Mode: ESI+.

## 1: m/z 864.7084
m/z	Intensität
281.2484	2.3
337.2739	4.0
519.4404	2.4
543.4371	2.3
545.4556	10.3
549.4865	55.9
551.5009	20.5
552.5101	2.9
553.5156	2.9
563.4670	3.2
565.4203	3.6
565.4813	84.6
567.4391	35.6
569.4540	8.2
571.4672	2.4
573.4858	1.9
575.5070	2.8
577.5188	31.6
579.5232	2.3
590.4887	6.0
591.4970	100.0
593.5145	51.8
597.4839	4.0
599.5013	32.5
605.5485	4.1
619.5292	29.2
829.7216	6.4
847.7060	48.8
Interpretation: Composition C55H94NO6+; not identified further. Class: Glycerolipids. (p = 0.98). Retention 566 s.
Peaks: 847.7060: C55H93NO5+• | 619.5292: C39H71O5+ | 605.5485: C39H73O4+ | 599.5013: C39H67O4+ | 593.5145: C37H69O5+ | 591.4970: C37H67O5+ | 577.5188: C37H69O4+ | 569.4540: C37H61O4+ | 567.4391: C37H59O4+ | 565.4813: C35H65O5+ | 551.5009: C35H67O4+ | 549.4865: C35H65O4+ | 545.4556: C35H61O4+ | 337.2739: C21H37O3+

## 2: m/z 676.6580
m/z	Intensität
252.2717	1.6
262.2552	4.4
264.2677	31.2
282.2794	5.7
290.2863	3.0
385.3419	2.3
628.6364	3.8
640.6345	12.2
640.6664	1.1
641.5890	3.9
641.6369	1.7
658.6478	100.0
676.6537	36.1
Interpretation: Cer 18:1;O2/26:1, C44H85NO3, [M+H]+; ceramide by its class-specific fragments. Retention 536 s.
Peaks: 676.6537: C44H86NO3+ (precursor) | 658.6478: C44H84NO2+ (loss of H2O) | 282.2794: C18H36NO+ | 264.2677: C18H34N+

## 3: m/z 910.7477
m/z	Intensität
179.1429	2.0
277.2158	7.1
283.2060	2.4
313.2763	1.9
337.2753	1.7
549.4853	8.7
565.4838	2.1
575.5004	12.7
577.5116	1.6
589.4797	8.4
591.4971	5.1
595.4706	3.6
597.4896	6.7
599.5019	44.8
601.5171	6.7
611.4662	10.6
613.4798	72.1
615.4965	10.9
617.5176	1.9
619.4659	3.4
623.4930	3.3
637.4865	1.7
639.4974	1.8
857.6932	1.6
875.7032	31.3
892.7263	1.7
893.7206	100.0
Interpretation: Composition C55H101NNaO7+; not identified further. Another ion of the same compound would help confirm this. (p = 0.97). Retention 538 s.
Peaks: 893.7206: C55H98NaO7+ (loss of NH3) | 611.4662: C37H64NaO5+ | 589.4797: C35H66NaO5+ | 575.5004: C35H68NaO4+

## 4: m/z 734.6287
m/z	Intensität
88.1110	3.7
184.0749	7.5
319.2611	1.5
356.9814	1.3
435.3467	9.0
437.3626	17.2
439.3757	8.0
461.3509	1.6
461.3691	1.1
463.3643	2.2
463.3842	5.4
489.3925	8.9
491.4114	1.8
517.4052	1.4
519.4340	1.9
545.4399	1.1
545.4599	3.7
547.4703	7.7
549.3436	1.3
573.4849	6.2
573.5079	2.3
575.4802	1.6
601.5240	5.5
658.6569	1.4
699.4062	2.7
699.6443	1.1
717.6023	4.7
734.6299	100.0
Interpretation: Formula only (level 4): ion C45H84NO6+; adduct uncertain. Retention 538 s.
Peaks: 734.6299: C45H84NO6+ (precursor) | 717.6023: C45H81O6+ (loss of NH3) | 601.5240: C42H67NO+• | 573.5079: C34H69O6+ (loss of C11H15N) | 573.4849: C37H65O4+ (loss of C8H19NO2) | 547.4703: C35H63O4+ (loss of C10H21NO2) | 545.4599: C35H61O4+ (loss of C10H23NO2) | 491.4114: C31H55O4+ | 489.3925: C31H53O4+ | 463.3643: C28H49NO4+• | 437.3626: C27H49O4+ | 435.3467: C27H47O4+ | 184.0749: C12H10NO+

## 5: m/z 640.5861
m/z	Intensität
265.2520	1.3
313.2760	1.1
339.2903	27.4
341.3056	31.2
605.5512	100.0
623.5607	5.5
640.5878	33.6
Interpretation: Level 3: DG 18:0_18:1 | C39H74O5 | [M+NH4]+. Retention 507 s.
Peaks: 640.5878: C39H78NO5+ (precursor) | 623.5607: C39H75O5+ (loss of NH3) | 605.5512: C39H73O4+ (loss of H2O + NH3) | 341.3056: C21H41O3+ | 339.2903: C21H39O3+

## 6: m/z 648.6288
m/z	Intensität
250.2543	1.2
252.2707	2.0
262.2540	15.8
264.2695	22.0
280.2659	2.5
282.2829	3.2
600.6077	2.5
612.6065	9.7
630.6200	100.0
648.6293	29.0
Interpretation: Composition C42H82NO3+; not identified further. Class: Sphingolipids. (p = 1.00). Retention 510 s.
Peaks: 648.6293: C42H82NO3+ (precursor) | 630.6200: C42H80NO2+ (loss of H2O) | 612.6065: C42H78NO+ (loss of 2 H2O) | 264.2695: C18H34N+ | 262.2540: C18H32N+

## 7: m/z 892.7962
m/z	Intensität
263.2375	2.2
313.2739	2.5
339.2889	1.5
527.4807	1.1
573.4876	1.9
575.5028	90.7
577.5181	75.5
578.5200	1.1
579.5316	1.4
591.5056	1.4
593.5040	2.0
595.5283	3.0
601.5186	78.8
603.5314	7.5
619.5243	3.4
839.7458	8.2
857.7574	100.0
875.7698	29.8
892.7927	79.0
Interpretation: Likely formula C55H102O7 ([M+NH4]+, ion C55H106NO7+). Class: Glycerolipids. (p = 0.99). Retention 562 s.
Peaks: 892.7927: C55H106NO7+ (precursor) | 875.7698: C55H103O7+ (loss of NH3) | 857.7574: C55H101O6+ (loss of H2O + NH3) | 839.7458: C55H99O5+ (loss of 2 H2O + NH3) | 577.5181: C37H69O4+ | 575.5028: C37H67O4+

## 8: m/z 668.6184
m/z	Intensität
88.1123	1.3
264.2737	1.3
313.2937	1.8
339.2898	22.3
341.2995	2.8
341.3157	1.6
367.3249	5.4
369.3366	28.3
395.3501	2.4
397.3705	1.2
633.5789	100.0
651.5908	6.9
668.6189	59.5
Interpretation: Head-group and chain ions give diacylglycerol: DG 18:1_20:0, C41H78O5, [M+NH4]+. Retention 533 s.
Peaks: 668.6189: C41H82NO5+ (precursor) | 651.5908: C41H79O5+ (loss of NH3) | 633.5789: C41H77O4+ (loss of H2O + NH3) | 369.3366: C23H45O3+ | 339.2898: C21H39O3+

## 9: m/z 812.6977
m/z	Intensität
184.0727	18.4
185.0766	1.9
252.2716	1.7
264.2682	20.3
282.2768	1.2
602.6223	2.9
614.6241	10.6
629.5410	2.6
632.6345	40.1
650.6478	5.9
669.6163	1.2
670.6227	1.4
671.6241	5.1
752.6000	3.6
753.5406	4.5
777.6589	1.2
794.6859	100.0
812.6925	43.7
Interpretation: Likely formula C48H93NO8 ([M+H]+, ion C48H94NO8+). Class: Sphingolipids. (p = 1.00). Retention 503 s.
Peaks: 812.6925: C48H94NO8+ (precursor) | 794.6859: C48H92NO7+ (loss of H2O) | 650.6478: C42H84NO3+ (loss of C6H10O5) | 632.6345: C42H82NO2+ (loss of C6H12O6) | 614.6241: C42H80NO+ (loss of C6H14O7) | 264.2682: C18H34N+ | 184.0727: C9H12O4+•

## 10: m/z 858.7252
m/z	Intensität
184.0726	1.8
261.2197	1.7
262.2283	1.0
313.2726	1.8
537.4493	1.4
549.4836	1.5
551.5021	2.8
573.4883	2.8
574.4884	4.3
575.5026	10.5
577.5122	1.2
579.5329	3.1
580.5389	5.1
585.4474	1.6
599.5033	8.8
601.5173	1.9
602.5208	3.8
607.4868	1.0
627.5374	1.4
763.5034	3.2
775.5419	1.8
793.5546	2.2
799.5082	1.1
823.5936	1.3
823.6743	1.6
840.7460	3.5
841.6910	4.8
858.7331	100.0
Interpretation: Not annotated. Retention 573 s.

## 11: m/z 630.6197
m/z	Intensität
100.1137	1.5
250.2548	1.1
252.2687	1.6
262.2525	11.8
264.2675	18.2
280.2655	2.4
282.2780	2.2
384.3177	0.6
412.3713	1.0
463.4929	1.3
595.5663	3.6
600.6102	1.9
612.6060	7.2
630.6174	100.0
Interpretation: Composition C42H80NO2+; not identified further. Class: Sphingolipids. (p = 1.00). Retention 510 s.
Peaks: 630.6174: C42H80NO2+ (precursor) | 612.6060: C42H78NO+ (loss of H2O) | 600.6102: C41H78NO+ (loss of CH2O) | 282.2780: C18H36NO+ | 280.2655: C18H34NO+ | 264.2675: C18H34N+ | 262.2525: C18H32N+ | 252.2687: C17H34N+ | 250.2548: C17H32N+

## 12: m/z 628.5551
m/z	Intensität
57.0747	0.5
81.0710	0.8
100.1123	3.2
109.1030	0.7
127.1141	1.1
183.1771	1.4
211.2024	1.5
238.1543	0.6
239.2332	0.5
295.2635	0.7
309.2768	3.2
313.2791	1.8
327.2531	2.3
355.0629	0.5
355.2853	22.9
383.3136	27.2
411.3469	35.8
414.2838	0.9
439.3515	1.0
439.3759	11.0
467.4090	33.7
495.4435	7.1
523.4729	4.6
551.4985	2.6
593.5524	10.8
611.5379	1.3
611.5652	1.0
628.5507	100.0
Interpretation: Ion formula probably C37H74NO6+. Retention 497 s.
Peaks: 628.5507: C37H74NO6+ (precursor) | 523.4729: C33H63O4+ (loss of C4H11NO2) | 495.4435: C31H59O4+ (loss of C6H15NO2) | 467.4090: C29H55O4+ (loss of C8H19NO2) | 411.3469: C25H47O4+ | 355.2853: C21H39O4+ | 327.2531: C19H35O4+

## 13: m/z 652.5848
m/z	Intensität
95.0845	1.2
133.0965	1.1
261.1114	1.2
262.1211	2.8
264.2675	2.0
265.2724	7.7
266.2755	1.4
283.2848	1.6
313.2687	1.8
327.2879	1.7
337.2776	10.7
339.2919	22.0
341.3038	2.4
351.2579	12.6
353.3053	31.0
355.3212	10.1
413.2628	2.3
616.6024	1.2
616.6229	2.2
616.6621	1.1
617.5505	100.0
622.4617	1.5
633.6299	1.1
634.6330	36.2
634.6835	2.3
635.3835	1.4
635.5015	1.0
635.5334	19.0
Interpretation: Composition C40H78NO5+; not identified further. Class: Glycerolipids. (p = 0.99). Retention 497 s.
Peaks: 617.5505: C40H73O4+ (loss of H2O + NH3) | 355.3212: C22H43O3+ | 353.3053: C22H41O3+ | 337.2776: C24H35N+•

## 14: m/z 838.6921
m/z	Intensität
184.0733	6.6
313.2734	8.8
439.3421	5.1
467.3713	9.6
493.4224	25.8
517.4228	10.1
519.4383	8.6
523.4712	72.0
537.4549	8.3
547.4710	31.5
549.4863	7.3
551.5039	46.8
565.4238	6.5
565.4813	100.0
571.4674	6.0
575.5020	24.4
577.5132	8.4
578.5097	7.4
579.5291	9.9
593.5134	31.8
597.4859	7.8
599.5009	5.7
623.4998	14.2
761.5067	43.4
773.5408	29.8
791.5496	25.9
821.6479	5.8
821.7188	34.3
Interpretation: Likely formula C53H88O6 ([M+NH4]+, ion C53H92NO6+). Class: Glycerolipids. (p = 0.93). Retention 572 s.
Peaks: 599.5009: C39H67O4+ | 597.4859: C39H65O4+ | 593.5134: C37H69O5+ | 575.5020: C37H67O4+ | 565.4813: C35H65O5+ | 565.4238: C37H57O4+ | 551.5039: C35H67O4+ | 549.4863: C35H65O4+ | 547.4710: C35H63O4+ | 523.4712: C33H63O4+ | 519.4383: C33H59O4+ | 517.4228: C33H57O4+ | 467.3713: C28H51O5+ | 439.3421: C26H47O5+ | 313.2734: C19H37O3+

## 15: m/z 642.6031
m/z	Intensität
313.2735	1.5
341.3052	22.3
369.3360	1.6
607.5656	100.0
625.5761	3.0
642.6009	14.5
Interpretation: Fragments are those of a diacylglycerol. Mass fits DG 18:0_18:0, C39H76O5, as [M+NH4]+. The spectrum gives chain length, not branching or attachment site. Retention 530 s.
Peaks: 642.6009: C39H80NO5+ (precursor) | 607.5656: C39H75O4+ (loss of H2O + NH3) | 341.3052: C21H41O3+

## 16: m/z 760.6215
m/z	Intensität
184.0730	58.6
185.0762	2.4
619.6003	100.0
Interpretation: Composition C43H87NO7P+; not identified further. Class: Glycerophospholipids. (p = 0.94). Retention 495 s.
Peaks: 619.6003: C41H79O3+ (loss of C2H8NO4P) | 184.0730: C5H15NO4P+

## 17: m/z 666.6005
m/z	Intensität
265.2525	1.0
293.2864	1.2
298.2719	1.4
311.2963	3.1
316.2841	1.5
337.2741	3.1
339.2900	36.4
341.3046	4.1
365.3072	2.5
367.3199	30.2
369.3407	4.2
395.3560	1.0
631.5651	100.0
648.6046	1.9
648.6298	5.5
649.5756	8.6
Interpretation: Lipid: DG 18:1_20:1 (C41H76O5, [M+NH4]+). Retention 510 s.
Peaks: 649.5756: C41H77O5+ (loss of NH3) | 631.5651: C41H75O4+ (loss of H2O + NH3) | 367.3199: C23H43O3+ | 341.3046: C21H41O3+ | 339.2900: C21H39O3+

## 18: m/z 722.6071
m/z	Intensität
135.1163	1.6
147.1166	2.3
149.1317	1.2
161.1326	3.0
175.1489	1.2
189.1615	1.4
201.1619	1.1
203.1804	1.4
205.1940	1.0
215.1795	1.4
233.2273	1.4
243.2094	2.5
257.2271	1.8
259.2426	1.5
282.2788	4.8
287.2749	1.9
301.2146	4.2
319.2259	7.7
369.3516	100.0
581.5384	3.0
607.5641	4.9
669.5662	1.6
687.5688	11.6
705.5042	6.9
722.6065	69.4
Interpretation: [M+NH4]+ of CE 20:4;O2, C47H76O4. (p = 0.93). Retention 512 s.
Peaks: 722.6065: C47H80NO4+ (precursor) | 687.5688: C47H75O3+ (loss of H2O + NH3) | 607.5641: C39H75O4+ (loss of C8H5N) | 369.3516: C27H45+ | 319.2259: C20H31O3+ | 282.2788: C18H36NO+

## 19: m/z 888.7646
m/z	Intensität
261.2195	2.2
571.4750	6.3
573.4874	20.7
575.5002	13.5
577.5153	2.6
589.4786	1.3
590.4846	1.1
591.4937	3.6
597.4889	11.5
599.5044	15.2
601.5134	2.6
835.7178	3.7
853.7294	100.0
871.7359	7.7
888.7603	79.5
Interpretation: Likely formula C55H98O7 ([M+NH4]+, ion C55H102NO7+). Class: Glycerolipids. (p = 0.99). Retention 537 s.
Peaks: 888.7603: C55H102NO7+ (precursor) | 871.7359: C55H99O7+ (loss of NH3) | 853.7294: C55H97O6+ (loss of H2O + NH3) | 599.5044: C39H67O4+ | 573.4874: C37H65O4+ | 571.4750: C37H63O4+

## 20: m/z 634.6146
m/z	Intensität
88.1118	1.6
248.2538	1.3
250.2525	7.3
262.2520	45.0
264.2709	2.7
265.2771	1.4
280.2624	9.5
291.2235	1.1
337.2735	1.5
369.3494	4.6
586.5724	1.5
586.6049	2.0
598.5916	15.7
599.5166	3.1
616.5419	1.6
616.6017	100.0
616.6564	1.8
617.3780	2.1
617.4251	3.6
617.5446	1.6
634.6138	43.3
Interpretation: Likely formula C41H79NO3 ([M+H]+, ion C41H80NO3+). (p = 0.98). Retention 502 s.
Peaks: 634.6138: C41H80NO3+ (precursor) | 616.6017: C41H78NO2+ (loss of H2O) | 598.5916: C41H76NO+ (loss of 2 H2O) | 280.2624: C18H34NO+ | 262.2520: C18H32N+ | 250.2525: C17H32N+

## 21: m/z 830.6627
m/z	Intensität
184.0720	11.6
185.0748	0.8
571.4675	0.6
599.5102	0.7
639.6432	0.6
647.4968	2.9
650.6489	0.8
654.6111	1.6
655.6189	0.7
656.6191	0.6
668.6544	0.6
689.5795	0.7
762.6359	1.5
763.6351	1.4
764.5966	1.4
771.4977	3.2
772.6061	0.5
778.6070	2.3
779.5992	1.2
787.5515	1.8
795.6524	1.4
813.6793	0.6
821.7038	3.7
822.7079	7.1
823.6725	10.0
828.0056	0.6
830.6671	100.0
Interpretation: PC 39:1, C47H92NO8P, [M+H]+; phosphatidylcholine by its class-specific fragments. Only the total of carbons and double bonds is known. Retention 496 s.
Peaks: 830.6671: C47H93NO8P+ (precursor) | 795.6524: C47H90NO6P+• | 764.5966: C45H83NO6P+ (loss of C2H10O2) | 762.6359: C43H89NO7P+ (loss of C4H4O) | 668.6544: C42H86NO4+ (loss of C5H7O4P) | 656.6191: C40H82NO5+ (loss of C7H11O3P) | 639.6432: C45H83O+ (loss of C2H10NO7P)

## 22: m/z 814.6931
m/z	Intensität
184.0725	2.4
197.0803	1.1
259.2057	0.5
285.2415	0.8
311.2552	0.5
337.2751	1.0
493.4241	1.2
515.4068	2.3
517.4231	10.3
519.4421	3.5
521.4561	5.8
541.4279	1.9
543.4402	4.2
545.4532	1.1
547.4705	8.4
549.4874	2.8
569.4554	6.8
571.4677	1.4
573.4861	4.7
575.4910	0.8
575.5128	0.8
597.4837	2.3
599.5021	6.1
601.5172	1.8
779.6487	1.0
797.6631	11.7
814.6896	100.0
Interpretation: [M+NH4]+ of TG 48:5, C51H88O6 (rule-based lipid annotation). Retention 570 s.
Peaks: 814.6896: C51H92NO6+ (precursor) | 797.6631: C51H89O6+ (loss of NH3) | 601.5172: C39H69O4+ | 599.5021: C39H67O4+ | 573.4861: C37H65O4+ | 569.4554: C37H61O4+ | 549.4874: C35H65O4+ | 547.4705: C35H63O4+ | 543.4402: C35H59O4+ | 541.4279: C35H57O4+ | 521.4561: C33H61O4+ | 519.4421: C33H59O4+ | 517.4231: C33H57O4+ | 493.4241: C31H57O4+ | 337.2751: C21H37O3+ | 285.2415: C17H33O3+ | 259.2057: C18H27O+ | 197.0803: C10H13O4+

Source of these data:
Organism: Rattus norvegicus
Time: 126 week of age
Strain: low capacity runner (LCR)
Method: RP LC-QTOF
Treatment: untrained control
Material: plasma
Sex: Male
Data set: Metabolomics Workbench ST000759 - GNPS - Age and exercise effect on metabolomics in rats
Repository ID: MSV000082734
